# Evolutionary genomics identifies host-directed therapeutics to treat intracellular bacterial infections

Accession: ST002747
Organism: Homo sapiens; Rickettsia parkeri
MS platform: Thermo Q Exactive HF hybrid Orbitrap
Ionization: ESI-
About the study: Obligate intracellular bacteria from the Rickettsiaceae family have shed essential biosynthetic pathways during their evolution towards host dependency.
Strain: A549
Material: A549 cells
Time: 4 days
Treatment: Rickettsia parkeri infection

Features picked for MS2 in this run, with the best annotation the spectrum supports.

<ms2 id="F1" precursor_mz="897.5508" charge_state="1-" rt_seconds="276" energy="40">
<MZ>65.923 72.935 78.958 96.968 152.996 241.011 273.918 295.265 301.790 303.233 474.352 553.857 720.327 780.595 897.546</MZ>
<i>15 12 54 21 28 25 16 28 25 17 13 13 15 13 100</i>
<label>"" "" "O3P-" "" "C3H6O5P-" "C6H10O8P-" "" "" "" "C20H31O2-" "" "" "" "" "C48H82O13P- precursor"</label>
</ms2>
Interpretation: Head-group and chain ions give phosphatidylinositol: PI 19:1_20:4, C48H83O13P, [M-H]-.

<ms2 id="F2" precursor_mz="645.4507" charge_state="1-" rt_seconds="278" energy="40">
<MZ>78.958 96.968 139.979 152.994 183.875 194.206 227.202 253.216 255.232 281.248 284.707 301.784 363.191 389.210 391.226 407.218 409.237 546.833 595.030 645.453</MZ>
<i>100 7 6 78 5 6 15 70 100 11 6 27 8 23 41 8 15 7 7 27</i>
<label>"" "" "" "" "" "" "C14H27O2-" "C16H29O2-" "C16H31O2-" "C18H33O2-" "" "" "" "C19H34O6P-" "" "" "" "" "" "C35H66O8P- precursor"</label>
</ms2>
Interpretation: Head-group and chain ions give phosphatidic acid: PA 16:0_16:1, C35H67O8P, [M-H]-.

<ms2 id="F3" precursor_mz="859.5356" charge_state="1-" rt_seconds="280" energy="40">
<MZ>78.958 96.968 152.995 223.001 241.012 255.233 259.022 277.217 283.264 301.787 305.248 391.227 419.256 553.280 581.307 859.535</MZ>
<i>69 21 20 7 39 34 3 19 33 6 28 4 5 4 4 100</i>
<label>"" "" "C3H6O5P-" "C6H8O7P-" "C6H10O8P-" "C16H31O2-" "C6H12O9P-" "C18H29O2-" "C18H35O2-" "" "C20H33O2-" "C26H31O3-" "C21H40O6P-" "" "" "C45H80O13P- precursor"</label>
</ms2>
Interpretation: Fragments are those of a phosphatidylinositol. Mass fits PI 36:3, C45H81O13P, as [M-H]-.

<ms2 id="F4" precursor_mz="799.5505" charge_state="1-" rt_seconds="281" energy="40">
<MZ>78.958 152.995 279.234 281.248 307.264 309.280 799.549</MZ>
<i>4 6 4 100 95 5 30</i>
<label>"" "C3H6O5P-" "" "C18H33O2-" "C20H35O2-" "C20H37O2-" "C44H80O10P- precursor"</label>
</ms2>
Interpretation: Fragments are those of a phosphatidylglycerol (or its isomer BMP). Mass fits PG 18:1_20:2, C44H81O10P, as [M-H]-.

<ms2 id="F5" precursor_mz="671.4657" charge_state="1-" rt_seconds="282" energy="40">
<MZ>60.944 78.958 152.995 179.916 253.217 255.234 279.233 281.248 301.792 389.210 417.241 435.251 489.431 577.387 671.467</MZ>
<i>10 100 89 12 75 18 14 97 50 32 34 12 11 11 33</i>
<label>"" "" "C3H6O5P-" "" "C16H29O2-" "" "C18H31O2-" "C18H33O2-" "" "C19H34O6P-" "C21H38O6P-" "C21H40O7P-" "C32H57O3- loss of C5H11O5P" "C30H58O8P- loss of C7H10" "C37H68O8P- precursor"</label>
</ms2>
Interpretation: Lipid: PA 16:1_18:1 (C37H69O8P, [M-H]-).

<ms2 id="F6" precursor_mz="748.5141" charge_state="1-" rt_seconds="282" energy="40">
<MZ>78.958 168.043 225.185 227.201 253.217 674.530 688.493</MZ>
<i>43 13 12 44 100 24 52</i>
<label>"" "C4H11NO4P-" "C14H25O2-" "C14H27O2-" "C16H29O2-" "" "C37H71NO8P- loss of C2H4O2"</label>
</ms2>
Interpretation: [M+HCOO]- of PC 14:0_16:1, C38H74NO8P (rule-based lipid annotation).

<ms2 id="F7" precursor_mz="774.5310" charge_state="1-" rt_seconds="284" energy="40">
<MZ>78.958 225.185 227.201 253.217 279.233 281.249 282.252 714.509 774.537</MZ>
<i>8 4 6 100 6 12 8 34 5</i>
<label>"" "C14H25O2-" "C14H27O2-" "C16H29O2-" "C18H31O2-" "C18H33O2-" "" "" "C41H77NO10P- precursor"</label>
</ms2>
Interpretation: Fragments are those of a phosphatidylcholine. Mass fits PC 16:1_16:1, C40H76NO8P, as [M+HCOO]-.

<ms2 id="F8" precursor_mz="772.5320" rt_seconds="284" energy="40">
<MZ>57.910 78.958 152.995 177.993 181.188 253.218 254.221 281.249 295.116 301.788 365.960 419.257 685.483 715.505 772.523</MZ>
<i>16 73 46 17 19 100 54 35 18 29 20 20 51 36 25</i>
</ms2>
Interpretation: No confident match or formula.

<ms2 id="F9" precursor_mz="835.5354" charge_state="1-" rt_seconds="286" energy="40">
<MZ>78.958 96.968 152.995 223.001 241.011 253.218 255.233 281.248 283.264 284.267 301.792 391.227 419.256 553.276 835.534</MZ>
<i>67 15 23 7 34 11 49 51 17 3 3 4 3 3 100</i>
<label>"" "" "C3H6O5P-" "C6H8O7P-" "C6H10O8P-" "" "C16H31O2-" "C18H33O2-" "C18H35O2-" "" "" "C26H31O3-" "C21H40O6P-" "C25H46O11P-" "C43H80O13P- precursor"</label>
</ms2>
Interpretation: [M-H]- of PI 16:0_18:1, C43H81O13P (rule-based lipid annotation).

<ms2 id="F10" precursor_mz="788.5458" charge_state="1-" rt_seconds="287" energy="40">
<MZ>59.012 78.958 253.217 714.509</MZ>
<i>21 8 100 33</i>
<label>"" "" "C16H29O2-" "C39H73NO8P- loss of C3H6O2"</label>
</ms2>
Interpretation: Lipid: PC 16:1_16:1 (C40H76NO8P, [M+CH3COO]-).

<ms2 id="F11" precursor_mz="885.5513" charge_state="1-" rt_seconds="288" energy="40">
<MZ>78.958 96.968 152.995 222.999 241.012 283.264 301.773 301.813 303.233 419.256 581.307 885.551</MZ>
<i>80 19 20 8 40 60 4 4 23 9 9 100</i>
<label>"" "" "C3H6O5P-" "" "C6H10O8P-" "C18H35O2-" "" "" "C20H31O2-" "C21H40O6P-" "C27H50O11P-" "C47H82O13P- precursor"</label>
</ms2>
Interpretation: PI 18:0_20:4, C47H83O13P, [M-H]-; phosphatidylinositol by its class-specific fragments.

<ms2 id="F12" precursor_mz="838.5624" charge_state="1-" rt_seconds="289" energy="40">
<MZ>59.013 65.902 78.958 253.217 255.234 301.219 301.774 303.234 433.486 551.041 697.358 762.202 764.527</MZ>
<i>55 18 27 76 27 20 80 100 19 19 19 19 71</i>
<label>"" "" "" "C16H29O2-" "" "" "" "C20H31O2-" "" "" "" "" ""</label>
</ms2>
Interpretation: [M+CH3COO]- of PC 16:1_20:4, C44H78NO8P (rule-based lipid annotation). Chain lengths come from the fragments; sn-positions and double-bond positions are open.

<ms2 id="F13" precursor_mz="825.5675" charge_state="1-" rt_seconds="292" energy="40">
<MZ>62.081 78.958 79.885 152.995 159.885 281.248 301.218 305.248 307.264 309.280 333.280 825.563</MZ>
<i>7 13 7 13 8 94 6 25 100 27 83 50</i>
<label>"" "O3P-" "" "C3H6O5P-" "" "C18H33O2-" "" "C20H33O2-" "C20H35O2-" "C20H37O2-" "C22H37O2-" "C46H82O10P- precursor"</label>
</ms2>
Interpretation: Fragments are those of a phosphatidylglycerol (or its isomer BMP). Mass fits PG 40:4, C46H83O10P, as [M-H]-.

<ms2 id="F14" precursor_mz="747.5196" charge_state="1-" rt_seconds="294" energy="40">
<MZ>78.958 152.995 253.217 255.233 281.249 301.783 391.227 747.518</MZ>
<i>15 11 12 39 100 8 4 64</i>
<label>"" "C3H6O5P-" "C16H29O2-" "C16H31O2-" "C18H33O2-" "" "C26H31O3-" "C40H76O10P- precursor"</label>
</ms2>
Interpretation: PG 16:0_18:1, C40H77O10P, [M-H]-; phosphatidylglycerol (or its isomer BMP) by its class-specific fragments.

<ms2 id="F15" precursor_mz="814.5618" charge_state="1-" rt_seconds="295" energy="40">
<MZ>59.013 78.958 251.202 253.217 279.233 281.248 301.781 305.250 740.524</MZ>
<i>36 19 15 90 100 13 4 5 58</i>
<label>"" "" "C16H27O2-" "C16H29O2-" "C18H31O2-" "C18H33O2-" "" "" "C41H75NO8P- loss of C3H6O2"</label>
</ms2>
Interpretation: Level 3: PC 16:1_18:2 | C42H78NO8P | [M+CH3COO]-.

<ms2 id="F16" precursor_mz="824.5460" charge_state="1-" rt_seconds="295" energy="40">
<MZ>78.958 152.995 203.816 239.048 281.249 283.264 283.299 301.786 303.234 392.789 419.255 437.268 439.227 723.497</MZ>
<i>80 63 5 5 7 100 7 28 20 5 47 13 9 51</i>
<label>"" "C3H6O5P-" "" "C11H12O4P-" "C18H33O2-" "C18H35O2-" "C19H39O-" "" "" "" "C21H40O6P-" "" "C30H31O3-" "C41H72O8P- loss of C4H7NO2"</label>
</ms2>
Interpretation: [M-H]- of PS 39:4, C45H80NO10P.

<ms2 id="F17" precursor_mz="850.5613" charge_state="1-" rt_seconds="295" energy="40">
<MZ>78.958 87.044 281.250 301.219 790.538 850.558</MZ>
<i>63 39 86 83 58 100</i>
<label>"O3P-" "C4H7O2-" "" "" "C45H77NO8P- loss of C2H4O2" "C47H81NO10P- precursor"</label>
</ms2>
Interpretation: Head-group and chain ions give phosphatidylcholine: PC 18:1_20:5, C46H80NO8P, [M+HCOO]-.

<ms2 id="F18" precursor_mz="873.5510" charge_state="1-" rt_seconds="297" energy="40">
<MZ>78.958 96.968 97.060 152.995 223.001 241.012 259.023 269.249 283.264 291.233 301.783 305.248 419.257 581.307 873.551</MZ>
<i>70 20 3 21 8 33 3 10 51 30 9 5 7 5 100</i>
<label>"" "" "" "C3H6O5P-" "C6H8O7P-" "C6H10O8P-" "" "C17H33O2-" "C18H35O2-" "C19H31O2-" "" "C20H33O2-" "" "" "C46H82O13P- precursor"</label>
</ms2>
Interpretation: phosphatidylinositol; PI 18:0_19:3; C46H83O13P; [M-H]-.

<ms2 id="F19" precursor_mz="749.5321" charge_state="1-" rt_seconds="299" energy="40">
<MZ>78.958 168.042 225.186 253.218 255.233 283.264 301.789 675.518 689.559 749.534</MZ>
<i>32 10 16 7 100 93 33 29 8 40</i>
<label>"" "C8H8O4-•" "C14H25O2-" "" "C16H31O2-" "C18H35O2-" "" "" "" "C40H78O10P- precursor"</label>
</ms2>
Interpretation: Tentative composition C40H78O10P-.

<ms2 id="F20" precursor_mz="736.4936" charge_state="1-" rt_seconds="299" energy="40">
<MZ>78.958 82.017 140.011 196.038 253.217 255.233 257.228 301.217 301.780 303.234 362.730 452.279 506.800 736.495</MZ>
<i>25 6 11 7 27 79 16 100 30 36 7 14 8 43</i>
<label>"" "" "C2H7NO4P-" "C5H11NO5P-" "C16H29O2-" "C16H31O2-" "C19H29-" "C20H29O2-" "" "" "" "" "" "C41H71NO8P- precursor"</label>
</ms2>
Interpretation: PE 36:5, C41H72NO8P, [M-H]-; phosphatidylethanolamine by its class-specific fragments.

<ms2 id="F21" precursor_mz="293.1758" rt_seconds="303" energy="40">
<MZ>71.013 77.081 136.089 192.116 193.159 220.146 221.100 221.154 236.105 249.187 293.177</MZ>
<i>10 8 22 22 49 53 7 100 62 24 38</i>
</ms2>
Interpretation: Unassigned.

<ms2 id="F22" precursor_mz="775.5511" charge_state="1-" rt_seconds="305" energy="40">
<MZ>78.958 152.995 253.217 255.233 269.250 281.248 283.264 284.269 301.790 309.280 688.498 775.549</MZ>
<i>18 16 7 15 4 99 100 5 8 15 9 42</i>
<label>"" "" "C16H29O2-" "C16H31O2-" "" "C18H33O2-" "C18H35O2-" "" "" "C20H37O2-" "" "C42H80O10P- precursor"</label>
</ms2>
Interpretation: Lipid: PG 18:0_18:1 (C42H81O10P, [M-H]-). Chain lengths come from the fragments; sn-positions and double-bond positions are open.

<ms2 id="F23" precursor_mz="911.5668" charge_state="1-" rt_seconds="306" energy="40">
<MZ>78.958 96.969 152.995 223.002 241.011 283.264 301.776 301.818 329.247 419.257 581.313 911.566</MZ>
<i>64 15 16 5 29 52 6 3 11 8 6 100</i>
<label>"" "H2O4P-" "" "C6H8O7P-" "C6H10O8P-" "C18H35O2-" "" "" "" "" "" "C49H84O13P- precursor"</label>
</ms2>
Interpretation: Lipid: PI 18:0_22:5 (C49H85O13P, [M-H]-).

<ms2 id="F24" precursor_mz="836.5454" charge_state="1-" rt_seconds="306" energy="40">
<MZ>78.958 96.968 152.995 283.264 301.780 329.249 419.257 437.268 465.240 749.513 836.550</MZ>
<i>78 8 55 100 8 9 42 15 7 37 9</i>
<label>"" "" "C3H6O5P-" "C18H35O2-" "" "" "C21H40O6P-" "" "C25H38O6P-" "C43H74O8P- loss of C3H5NO2" "C46H79NO10P- precursor"</label>
</ms2>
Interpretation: Lipid: PS 18:0_22:5 (C46H80NO10P, [M-H]-).

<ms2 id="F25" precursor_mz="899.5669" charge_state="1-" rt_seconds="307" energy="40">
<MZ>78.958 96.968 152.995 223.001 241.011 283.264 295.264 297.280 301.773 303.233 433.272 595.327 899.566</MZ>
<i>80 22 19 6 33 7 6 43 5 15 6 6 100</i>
<label>"" "" "C3H6O5P-" "C6H8O7P-" "C6H10O8P-" "C18H35O2-" "C19H35O2-" "C19H37O2-" "" "C20H31O2-" "C22H42O6P-" "" "C48H84O13P- precursor"</label>
</ms2>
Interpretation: Fragments are those of a phosphatidylinositol. Mass fits PI 19:0_20:4, C48H85O13P, as [M-H]-. Chain lengths come from the fragments; sn-positions and double-bond positions are open.
